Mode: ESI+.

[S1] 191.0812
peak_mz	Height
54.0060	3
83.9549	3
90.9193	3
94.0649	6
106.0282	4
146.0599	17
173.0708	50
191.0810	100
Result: Composition C10H11N2O2+; not identified further. Estimated probability 1.00. Retention 0.5 min.
Peaks: 94.0649: C6H8N+ (loss of C4H3NO2); 106.0282: C6H4NO+ (loss of C4H7NO); 146.0599: C9H8NO+ (loss of CH3NO); 173.0708: C10H9N2O+ (loss of H2O); 191.0810: precursor
Structure candidates for C10H12N2O3 [M+H-H2O]+, most likely first: Kynurenine, Nc1ccccc1C(=O)CC(N)C(=O)O, p=0.17; none of these, p=0.83

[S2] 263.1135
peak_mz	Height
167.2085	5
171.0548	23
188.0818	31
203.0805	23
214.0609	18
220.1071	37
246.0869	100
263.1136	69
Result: Ion formula probably C12H15N4O3+. Estimated probability 0.70. Retention 2.4 min.
Peaks: 171.0548: C10H7N2O+ (loss of C2H8N2O2); 188.0818: C10H10N3O+ (loss of C2H5NO2); 203.0805: C11H11N2O2+ (loss of CH4N2O); 214.0609: C11H8N3O2+ (loss of CH7NO); 220.1071: C11H14N3O2+ (loss of HNCO); 246.0869: C12H12N3O3+ (loss of NH3); 263.1136: precursor

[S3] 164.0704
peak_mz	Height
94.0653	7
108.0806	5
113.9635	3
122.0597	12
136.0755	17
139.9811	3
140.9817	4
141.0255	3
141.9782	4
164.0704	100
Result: Composition C9H10NO2+; not identified further. Estimated probability 0.95. Retention 2.6 min.
Peaks: 94.0653: C6H8N+ (loss of C3H2O2); 108.0806: C7H10N+ (loss of C2O2); 122.0597: C7H8NO+ (loss of C2H2O); 136.0755: C8H10NO+ (loss of CO); 164.0704: precursor

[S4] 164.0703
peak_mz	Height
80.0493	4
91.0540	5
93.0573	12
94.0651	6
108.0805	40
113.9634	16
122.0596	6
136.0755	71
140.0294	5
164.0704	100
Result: Ion formula probably C9H10NO2+. Estimated probability 0.90. Retention 3.6 min.
Peaks: 80.0493: C5H6N+ (loss of C4H4O2); 91.0540: C7H7+ (loss of C2H3NO2); 93.0573: C6H7N+•; 94.0651: C6H8N+ (loss of C3H2O2); 108.0805: C7H10N+ (loss of C2O2); 122.0596: C7H8NO+ (loss of C2H2O); 136.0755: C8H10NO+ (loss of CO); 164.0704: precursor

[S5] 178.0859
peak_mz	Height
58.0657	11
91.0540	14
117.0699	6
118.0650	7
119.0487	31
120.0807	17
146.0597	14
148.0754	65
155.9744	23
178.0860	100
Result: Composition C10H12NO2+; not identified further. Estimated probability 0.94. Retention 4.3 min.
Peaks: 58.0657: C3H8N+; 91.0540: C7H7+ (loss of C3H5NO2); 117.0699: C9H9+ (loss of CH3NO2); 118.0650: C8H8N+ (loss of C2H4O2); 119.0487: C8H7O+ (loss of C2H5NO); 120.0807: C8H10N+ (loss of C2H2O2); 146.0597: C9H8NO+ (loss of CH4O); 148.0754: C9H10NO+ (loss of CH2O); 178.0860: precursor

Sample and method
Species: Mus musculus
MS platform: Q Exactive
Study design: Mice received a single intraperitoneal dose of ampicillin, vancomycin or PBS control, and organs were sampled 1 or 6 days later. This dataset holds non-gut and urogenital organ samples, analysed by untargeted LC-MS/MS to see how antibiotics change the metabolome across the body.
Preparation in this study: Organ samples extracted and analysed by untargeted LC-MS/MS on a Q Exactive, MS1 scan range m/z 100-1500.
Sample: sex: female
Title: ABX 3D Mouse Plates 22-28
Repository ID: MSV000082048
